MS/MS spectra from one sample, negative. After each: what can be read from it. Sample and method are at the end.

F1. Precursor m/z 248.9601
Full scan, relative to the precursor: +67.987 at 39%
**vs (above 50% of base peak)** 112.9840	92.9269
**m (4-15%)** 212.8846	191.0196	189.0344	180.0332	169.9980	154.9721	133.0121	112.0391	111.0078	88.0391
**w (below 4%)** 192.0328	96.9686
The ion is C4F6NaO4-. This ion alone may not settle the call. Elutes at 92 s. Energy setting: 30.
Assigned peaks: 154.9721 C2F4NaO2- | 112.9840 C2F3O2-

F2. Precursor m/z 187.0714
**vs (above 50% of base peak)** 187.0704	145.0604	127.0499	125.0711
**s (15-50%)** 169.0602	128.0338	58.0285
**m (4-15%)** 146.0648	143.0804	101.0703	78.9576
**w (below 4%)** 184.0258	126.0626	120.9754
Neutral formula C7H12N2O4 ([M-H]-); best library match Aceglutamide, SMILES CC(=O)NC(CCC(N)=O)C(=O)O. Stereochemistry is not determined. Elutes at 94 s. Energy setting: 30.
Assigned peaks: 187.0704 C7H11N2O4- (precursor) | 169.0602 C7H9N2O3- | 145.0604 C5H9N2O3- | 128.0338 C5H6NO3- | 127.0499 C5H7N2O2- | 125.0711 C6H9N2O- | 101.0703 C4H9N2O- | 58.0285 C2H4NO-

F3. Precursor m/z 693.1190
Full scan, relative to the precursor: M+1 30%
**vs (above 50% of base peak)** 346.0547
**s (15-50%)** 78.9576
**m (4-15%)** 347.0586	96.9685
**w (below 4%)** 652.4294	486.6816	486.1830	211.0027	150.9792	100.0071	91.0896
The ion is C20H27N10O14P2-. Class: Purine nucleotides. Elutes at 95 s. Energy setting: 30.
Assigned peaks: 96.9685 H2O4P- | 78.9576 O3P-

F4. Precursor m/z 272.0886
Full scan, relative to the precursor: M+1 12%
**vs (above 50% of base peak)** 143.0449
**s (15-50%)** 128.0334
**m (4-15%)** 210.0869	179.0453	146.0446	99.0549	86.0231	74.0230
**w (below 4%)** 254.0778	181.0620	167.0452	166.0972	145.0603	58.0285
The ion is C10H14N3O6-. Class: Carboxylic acids and derivatives. Elutes at 98 s. Energy setting: 30.
Assigned peaks: 210.0869 C9H12N3O3- | 179.0453 C8H7N2O3- | 146.0446 C5H8NO4- | 143.0449 C5H7N2O3- | 128.0334 C5H6NO3- | 99.0549 C4H7N2O- | 86.0231 C3H4NO2-

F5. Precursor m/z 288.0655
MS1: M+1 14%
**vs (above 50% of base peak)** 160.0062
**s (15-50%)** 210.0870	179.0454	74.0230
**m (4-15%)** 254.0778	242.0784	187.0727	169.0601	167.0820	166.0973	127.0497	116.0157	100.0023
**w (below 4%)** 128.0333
C10H14N3O5S-; most likely C10H15N3O5S as [M-H]-. No structure assigned. Elutes at 102 s. Energy setting: 30.
Ranked candidates for C10H15N3O5S [M-H]-: O=C(O)CNC(=O)C(CS)NC(=O)C1CCC(=O)N1 (in silico): 0.12 | O=C(O)CNC(=O)C(CS)NC1=NC(C(=O)O)CC1: 0.05 | NC(CCC1=NC(C(=O)NCC(=O)O)CS1)C(=O)O: 0.05 | NC1CCC(=O)NC(C(=O)NCC(=O)O)CSC1=O: 0.04 | O=C(O)CNC(=O)C1CSC2(CCC(C(=O)O)N2)N1: 0.03 | other: 0.71
Assigned peaks: 210.0870 C9H12N3O3- | 179.0454 C8H7N2O3- | 169.0601 C7H9N2O3- | 167.0820 C8H11N2O2- | 166.0973 C8H12N3O- | 160.0062 C5H6NO3S- | 127.0497 C5H7N2O2- | 116.0157 C4H6NOS- | 100.0023 C3H2NO3-

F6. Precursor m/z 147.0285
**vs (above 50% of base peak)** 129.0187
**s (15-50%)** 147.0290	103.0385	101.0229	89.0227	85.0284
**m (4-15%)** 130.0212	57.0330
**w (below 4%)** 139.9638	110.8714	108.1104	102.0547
The ion is C5H7O5-. Class: Hydroxy acids and derivatives. Elutes at 103 s. Energy setting: 30.
Assigned peaks: 147.0290 C5H7O5- (precursor) | 129.0187 C5H5O4- | 103.0385 C4H7O3- | 101.0229 C4H5O3- | 85.0284 C4H5O2-

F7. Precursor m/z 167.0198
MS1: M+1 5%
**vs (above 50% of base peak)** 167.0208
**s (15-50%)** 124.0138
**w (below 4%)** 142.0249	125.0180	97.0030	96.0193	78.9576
Best structure, with high confidence: Uric acid, O=c1[nH]c(=O)c2[nH]c(O)nc2[nH]1 (C5H4N4O3, [M-H]-). Elutes at 105 s. Energy setting: 30.
Ranked candidates for C5H4N4O3 [M-H]-: Uric acid, O=c1[nH]c(=O)c2[nH]c(O)nc2[nH]1: 0.95 | other: 0.05
Assigned peaks: 167.0208 C5H3N4O3- (precursor) | 124.0138 C4H2N3O2- | 96.0193 C3H2N3O-

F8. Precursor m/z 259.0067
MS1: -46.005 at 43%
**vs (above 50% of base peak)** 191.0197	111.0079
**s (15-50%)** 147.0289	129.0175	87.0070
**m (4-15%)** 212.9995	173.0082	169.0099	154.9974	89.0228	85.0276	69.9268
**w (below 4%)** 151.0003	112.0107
The ion is C7H8NaO9-. This ion alone may not settle the call. Elutes at 106 s. Energy setting: 30.
Assigned peaks: 212.9995 C6H6NaO7- | 173.0082 C6H5O6- | 169.0099 C5H6NaO5- | 147.0289 C5H7O5- | 129.0175 C5H5O4- | 111.0079 C5H3O3- | 89.0228 C3H5O3-

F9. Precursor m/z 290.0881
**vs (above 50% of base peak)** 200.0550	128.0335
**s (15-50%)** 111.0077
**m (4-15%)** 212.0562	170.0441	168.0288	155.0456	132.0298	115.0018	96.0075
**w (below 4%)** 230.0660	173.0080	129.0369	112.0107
C11H16NO8-; most likely C11H17NO8 as [M-H]-. No structure assigned. Elutes at 108 s. Energy setting: 30.
Ranked candidates for C11H17NO8 [M-H]-: N-Fructosyl pyroglutamate, O=C(O)C1CCC(=O)N1CC1(O)OC(CO)C(O)C1O: 0.06 | O=CC(O)C(O)C(O)C(O)COC(=O)C1CCC(=O)N1: 0.05 | other: 0.89
Assigned peaks: 200.0550 C8H10NO5- | 170.0441 C7H8NO4- | 168.0288 C7H6NO4- | 132.0298 C4H6NO4- | 128.0335 C5H6NO3- | 115.0018 C4H3O4- | 111.0077 C5H3O3- | 96.0075 C4H2NO2-

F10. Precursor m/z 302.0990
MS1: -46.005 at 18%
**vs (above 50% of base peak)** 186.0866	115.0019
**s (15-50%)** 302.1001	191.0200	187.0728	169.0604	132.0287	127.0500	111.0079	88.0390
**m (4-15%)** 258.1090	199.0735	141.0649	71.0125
The ion is C11H16N3O7-. Class: Carboxylic acids and derivatives. Elutes at 109 s. Energy setting: 30.
Assigned peaks: 302.1001 C11H16N3O7- (precursor) | 191.0200 C9H5NO4-• | 187.0728 C10H9N3O-• | 186.0866 C7H12N3O3- | 169.0604 C7H9N2O3- | 141.0649 C6H9N2O2- | 132.0287 C4H6NO4- | 127.0500 C5H7N2O2- | 115.0019 C4H3O4- | 111.0079 C5H3O3- | 88.0390 C3H6NO2- | 71.0125 C3H3O2-

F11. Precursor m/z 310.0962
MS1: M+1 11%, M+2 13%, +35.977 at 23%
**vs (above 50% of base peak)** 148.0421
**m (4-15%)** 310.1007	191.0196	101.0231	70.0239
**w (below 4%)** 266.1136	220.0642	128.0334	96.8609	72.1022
C11H20NO7S-; most likely C11H21NO7S as [M-H]-. No structure assigned. Elutes at 113 s. Energy setting: 30.
Assigned peaks: 148.0421 C5H10NO2S- | 101.0231 C4H5O3-

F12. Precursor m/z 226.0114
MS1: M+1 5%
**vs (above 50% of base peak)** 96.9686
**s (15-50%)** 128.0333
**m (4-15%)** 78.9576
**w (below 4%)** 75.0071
The ion is C5H9NO7P-. Class: Carboxylic acids and derivatives. Elutes at 113 s. Energy setting: 30.
Assigned peaks: 128.0333 C5H6NO3- | 96.9686 H2O4P- | 78.9576 O3P-

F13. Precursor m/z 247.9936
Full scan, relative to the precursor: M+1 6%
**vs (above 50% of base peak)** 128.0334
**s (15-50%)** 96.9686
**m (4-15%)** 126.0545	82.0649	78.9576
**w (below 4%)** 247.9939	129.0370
C5H8NNaO7P-; most likely C5H10NO7P as [M+Na-2H]-. No structure assigned. This ion alone may not settle the call. Elutes at 115 s. Energy setting: 30.
Assigned peaks: 247.9939 C5H8NNaO7P- (precursor) | 128.0334 C5H6NO3- | 96.9686 H2O4P- | 78.9576 O3P-

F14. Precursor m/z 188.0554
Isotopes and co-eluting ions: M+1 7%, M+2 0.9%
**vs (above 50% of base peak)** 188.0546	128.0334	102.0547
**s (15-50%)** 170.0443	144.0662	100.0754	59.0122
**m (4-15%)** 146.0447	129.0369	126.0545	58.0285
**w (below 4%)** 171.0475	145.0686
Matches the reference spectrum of N-acetyl-dl-glutamic acid. Formula C7H11NO5, ion [M-H]-, structure CC(O)=NC(CCC(=O)O)C(=O)O. Isomers are not excluded. Elutes at 122 s. Energy setting: 30.
Assigned peaks: 188.0546 C7H10NO5- (precursor) | 170.0443 C7H8NO4- | 146.0447 C5H8NO4- | 144.0662 C6H10NO3- | 128.0334 C5H6NO3- (piece *CC(N=C(C)O)C(=O)O) | 126.0545 C6H8NO2- | 102.0547 C4H8NO2- | 100.0754 C5H10NO- | 58.0285 C2H4NO-

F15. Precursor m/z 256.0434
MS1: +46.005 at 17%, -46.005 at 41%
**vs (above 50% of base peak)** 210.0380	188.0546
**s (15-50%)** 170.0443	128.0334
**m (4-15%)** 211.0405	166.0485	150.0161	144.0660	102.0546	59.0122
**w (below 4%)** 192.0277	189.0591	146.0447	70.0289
The ion is C8H11NNaO7-. This ion alone may not settle the call. Elutes at 122 s. Energy setting: 30.
Assigned peaks: 188.0546 C7H10NO5- | 170.0443 C7H8NO4- | 150.0161 C5H5NNaO3- | 144.0660 C6H10NO3- | 128.0334 C5H6NO3- | 102.0546 C4H8NO2-

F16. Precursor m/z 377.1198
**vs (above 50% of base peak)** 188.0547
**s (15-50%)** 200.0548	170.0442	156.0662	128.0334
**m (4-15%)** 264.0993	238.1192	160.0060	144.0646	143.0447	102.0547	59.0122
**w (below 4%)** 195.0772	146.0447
The ion is C14H21N2O10-. Elutes at 122 s. Energy setting: 30.
Assigned peaks: 200.0548 C8H10NO5- | 188.0547 C7H10NO5- | 170.0442 C7H8NO4- | 156.0662 C7H10NO3- | 144.0646 C6H10NO3- | 143.0447 C5H7N2O3- | 128.0334 C5H6NO3- | 102.0547 C4H8NO2-

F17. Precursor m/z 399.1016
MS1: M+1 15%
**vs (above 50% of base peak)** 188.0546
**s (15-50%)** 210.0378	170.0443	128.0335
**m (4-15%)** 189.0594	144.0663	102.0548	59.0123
The ion is C14H20N2NaO10-. Class: Carboxylic acids and derivatives. This ion alone may not settle the call. Elutes at 123 s. Energy setting: 30.
Assigned peaks: 188.0546 C7H10NO5- | 170.0443 C7H8NO4- | 144.0663 C6H10NO3- | 128.0335 C5H6NO3- | 102.0548 C4H8NO2-

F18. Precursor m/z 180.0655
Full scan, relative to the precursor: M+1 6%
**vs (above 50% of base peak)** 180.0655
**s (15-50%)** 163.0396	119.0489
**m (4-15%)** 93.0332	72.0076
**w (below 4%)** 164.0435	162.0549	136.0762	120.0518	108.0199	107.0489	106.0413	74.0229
[M-H]- of Tyrosine (C9H11NO3); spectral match. NC(Cc1ccc(O)cc1)C(=O)O. Elutes at 124 s. Energy setting: 30.
Assigned peaks: 180.0655 C9H10NO3- (precursor) | 163.0396 C9H7O3- | 162.0549 C9H8NO2- | 136.0762 C8H10NO- | 119.0489 C8H7O- | 107.0489 C7H7O- (piece *Cc1ccc(O)cc1) | 93.0332 C6H5O- (piece *c1ccc(O)cc1) | 72.0076 C2H2NO2-

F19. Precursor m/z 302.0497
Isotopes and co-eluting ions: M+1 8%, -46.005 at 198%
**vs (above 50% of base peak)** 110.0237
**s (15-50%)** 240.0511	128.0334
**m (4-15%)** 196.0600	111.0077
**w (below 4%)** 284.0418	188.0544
The ion is C11H12NO9-. Elutes at 126 s. Energy setting: 30.
Assigned peaks: 196.0600 C9H10NO4- | 128.0334 C5H6NO3- | 111.0077 C5H3O3- | 110.0237 C5H4NO2-

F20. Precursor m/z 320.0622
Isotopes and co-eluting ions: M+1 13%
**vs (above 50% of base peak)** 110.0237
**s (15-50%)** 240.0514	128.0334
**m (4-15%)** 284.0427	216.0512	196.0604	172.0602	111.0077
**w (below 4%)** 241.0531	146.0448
The ion is C11H14NO10-. This ion alone may not settle the call. Elutes at 126 s. Energy setting: 30.
Assigned peaks: 196.0604 C9H10NO4- | 172.0602 C7H10NO4- | 128.0334 C5H6NO3- | 111.0077 C5H3O3- | 110.0237 C5H4NO2-

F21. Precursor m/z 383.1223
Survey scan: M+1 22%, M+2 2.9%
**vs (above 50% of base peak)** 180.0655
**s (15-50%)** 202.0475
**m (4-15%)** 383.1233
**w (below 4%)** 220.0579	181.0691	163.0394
The ion is C18H20N2NaO6-. This ion alone may not settle the call. Elutes at 126 s. Energy setting: 30.
Assigned peaks: 383.1233 C18H20N2NaO6- (precursor) | 202.0475 C9H9NNaO3- | 180.0655 C9H10NO3-

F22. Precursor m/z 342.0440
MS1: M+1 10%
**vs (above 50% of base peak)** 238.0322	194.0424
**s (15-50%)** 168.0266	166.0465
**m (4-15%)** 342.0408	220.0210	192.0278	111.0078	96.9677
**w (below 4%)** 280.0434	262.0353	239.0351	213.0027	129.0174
C11H13NNaO10-; most likely C11H15NO10 as [M+Na-2H]-. No structure assigned. Class: Carboxylic acids and derivatives. This ion alone may not settle the call. Elutes at 126 s. Energy setting: 30.
Assigned peaks: 342.0408 C11H13NNaO10- (precursor) | 238.0322 C8H9NNaO6- | 220.0210 C8H7NNaO5- | 194.0424 C7H9NNaO4- | 192.0278 C9H6NO4- | 168.0266 C5H7NNaO4- | 166.0465 C6H9NNaO3- | 111.0078 C5H3O3-

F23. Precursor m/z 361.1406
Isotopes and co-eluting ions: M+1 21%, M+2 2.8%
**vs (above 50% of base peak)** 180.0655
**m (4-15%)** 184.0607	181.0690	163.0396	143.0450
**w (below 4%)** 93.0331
The ion is C18H21N2O6-. Elutes at 126 s. Energy setting: 30.
Assigned peaks: 184.0607 C8H10NO4- | 180.0655 C9H10NO3- | 163.0396 C9H7O3- | 143.0450 C5H7N2O3-

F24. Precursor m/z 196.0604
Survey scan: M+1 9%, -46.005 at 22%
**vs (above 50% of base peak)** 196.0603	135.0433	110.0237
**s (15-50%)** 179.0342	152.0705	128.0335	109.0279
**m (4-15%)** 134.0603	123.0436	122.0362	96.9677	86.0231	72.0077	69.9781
The ion is C9H10NO4-. Class: Carboxylic acids and derivatives. Elutes at 127 s. Energy setting: 30.
Assigned peaks: 196.0603 C9H10NO4- (precursor) | 179.0342 C9H7O4- | 152.0705 C8H10NO2- | 135.0433 C8H7O2- | 134.0603 C8H8NO- | 128.0335 C5H6NO3- | 123.0436 C7H7O2- | 122.0362 C7H6O2-• | 110.0237 C5H4NO2- | 109.0279 C6H5O2- | 86.0231 C3H4NO2- | 72.0077 C2H2NO2-

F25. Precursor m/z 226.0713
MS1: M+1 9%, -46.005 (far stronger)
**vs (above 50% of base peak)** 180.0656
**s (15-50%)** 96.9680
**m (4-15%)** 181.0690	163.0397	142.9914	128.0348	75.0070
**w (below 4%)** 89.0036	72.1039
The ion is C10H12NO5-. Elutes at 127 s. Energy setting: 30.
Assigned peaks: 180.0656 C9H10NO3- | 163.0397 C9H7O3- | 128.0348 C5H6NO3-

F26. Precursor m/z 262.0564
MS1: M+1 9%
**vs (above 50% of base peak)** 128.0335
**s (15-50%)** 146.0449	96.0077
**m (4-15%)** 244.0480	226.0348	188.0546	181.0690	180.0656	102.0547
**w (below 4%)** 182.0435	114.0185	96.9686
C9H12NO8-; most likely C9H13NO8 as [M-H]-. No structure assigned. Elutes at 127 s. Energy setting: 30.
Assigned peaks: 226.0348 C9H8NO6- | 188.0546 C7H10NO5- | 146.0449 C5H8NO4- | 128.0335 C5H6NO3- | 102.0547 C4H8NO2- | 96.0077 C4H2NO2-

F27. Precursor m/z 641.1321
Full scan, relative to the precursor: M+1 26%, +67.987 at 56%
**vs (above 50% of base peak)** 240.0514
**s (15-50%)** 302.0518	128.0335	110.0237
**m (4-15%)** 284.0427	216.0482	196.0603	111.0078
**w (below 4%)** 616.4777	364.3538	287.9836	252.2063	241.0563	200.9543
C22H29N2O20-; most likely C11H15NO10 as [2M-H]-. No structure assigned. Class: Carboxylic acids and derivatives. This ion alone may not settle the call. Elutes at 127 s. Energy setting: 30.
Assigned peaks: 302.0518 C14H10N2O6-• | 284.0427 C14H8N2O5-• | 240.0514 C13H8N2O3-• | 196.0603 C9H10NO4- | 128.0335 C5H6NO3- | 111.0078 C5H3O3- | 110.0237 C5H4NO2-

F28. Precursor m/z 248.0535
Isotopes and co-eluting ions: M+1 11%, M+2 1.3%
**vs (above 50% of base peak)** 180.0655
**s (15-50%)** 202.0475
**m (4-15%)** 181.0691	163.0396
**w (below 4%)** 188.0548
The ion is C10H11NNaO5-. This ion alone may not settle the call. Elutes at 129 s. Energy setting: 30.
Assigned peaks: 202.0475 C9H9NNaO3- | 180.0655 C9H10NO3- | 163.0396 C9H7O3-

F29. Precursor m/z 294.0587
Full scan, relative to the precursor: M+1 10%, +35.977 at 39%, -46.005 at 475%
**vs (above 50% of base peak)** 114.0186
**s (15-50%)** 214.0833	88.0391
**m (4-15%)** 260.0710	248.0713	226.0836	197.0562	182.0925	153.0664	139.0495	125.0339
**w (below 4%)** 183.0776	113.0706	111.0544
The ion is C9H16N3O4S2-. Class: Carboxylic acids and derivatives. Elutes at 130 s. Energy setting: 30.
Assigned peaks: 182.0925 C8H12N3O2- | 153.0664 C7H9N2O2- | 139.0495 C6H7N2O2- | 125.0339 C5H5N2O2- | 114.0186 C4H4NO3- | 88.0391 C3H6NO2-

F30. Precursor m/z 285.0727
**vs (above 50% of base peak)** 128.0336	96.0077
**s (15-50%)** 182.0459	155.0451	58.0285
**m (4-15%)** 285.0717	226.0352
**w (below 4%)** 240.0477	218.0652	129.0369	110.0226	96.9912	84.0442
The ion is C11H13N2O7-. Elutes at 133 s. Energy setting: 30.
Assigned peaks: 285.0717 C11H13N2O7- (precursor) | 155.0451 C6H7N2O3- | 128.0336 C5H6NO3- | 96.0077 C4H2NO2- | 58.0285 C2H4NO-

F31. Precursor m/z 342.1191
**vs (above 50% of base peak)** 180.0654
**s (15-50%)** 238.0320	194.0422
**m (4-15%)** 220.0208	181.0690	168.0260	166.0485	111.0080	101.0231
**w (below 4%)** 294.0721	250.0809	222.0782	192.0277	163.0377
C15H20NO8-; most likely C15H21NO8 as [M-H]-. No structure assigned. Elutes at 135 s. Energy setting: 30.
Ranked candidates for C15H21NO8 [M-H]-: beta-Glucopyranosyl-O-tyrosine, NC(Cc1ccc(OC2OC(CO)C(O)C(O)C2O)cc1)C(=O)O: 0.13 | NC(Cc1ccc(O)cc1)C(=O)OC1OC(CO)C(O)C(O)C1O (in silico): 0.04 | NC(Cc1ccc(O)cc1)C(=O)OC(C=O)C(O)C(O)C(O)CO: 0.03 | other: 0.80
Assigned peaks: 180.0654 C9H10NO3- | 111.0080 C5H3O3- | 101.0231 C4H5O3-

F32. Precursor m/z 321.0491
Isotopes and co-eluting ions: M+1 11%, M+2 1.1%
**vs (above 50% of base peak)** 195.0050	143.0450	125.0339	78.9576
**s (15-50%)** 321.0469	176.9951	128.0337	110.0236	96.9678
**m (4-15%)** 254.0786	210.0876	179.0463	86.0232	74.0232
The ion is C10H14N2O8P-. Elutes at 144 s. Energy setting: 30.
Assigned peaks: 321.0469 C10H14N2O8P- (precursor) | 195.0050 C5H8O6P- | 179.0463 C6H12O4P- | 176.9951 C5H6O5P- | 143.0450 C5H7N2O3- | 128.0337 C5H6NO3- | 125.0339 C5H5N2O2- | 110.0236 C5H4NO2- | 86.0232 C3H4NO2- | 78.9576 O3P- | 74.0232 C2H4NO2-

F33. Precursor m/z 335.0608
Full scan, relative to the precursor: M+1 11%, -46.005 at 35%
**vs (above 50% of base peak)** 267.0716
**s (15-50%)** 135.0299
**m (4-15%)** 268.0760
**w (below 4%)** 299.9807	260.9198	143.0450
The ion is C11H12N4NaO7-. This ion alone may not settle the call. Elutes at 176 s. Energy setting: 30.
Assigned peaks: 267.0716 C10H11N4O5- | 135.0299 C5H3N4O-

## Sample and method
Sample origin: Homo sapiens
Acquired on: Agilent 6545 QTOF
Study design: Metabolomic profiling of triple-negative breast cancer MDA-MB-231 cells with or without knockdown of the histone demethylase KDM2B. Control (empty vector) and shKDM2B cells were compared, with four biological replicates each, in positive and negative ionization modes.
Extract: 80% methanol
Strain: MDA-MB-231
Material: breast cancer cells
Genotype: control (empty vector)
Run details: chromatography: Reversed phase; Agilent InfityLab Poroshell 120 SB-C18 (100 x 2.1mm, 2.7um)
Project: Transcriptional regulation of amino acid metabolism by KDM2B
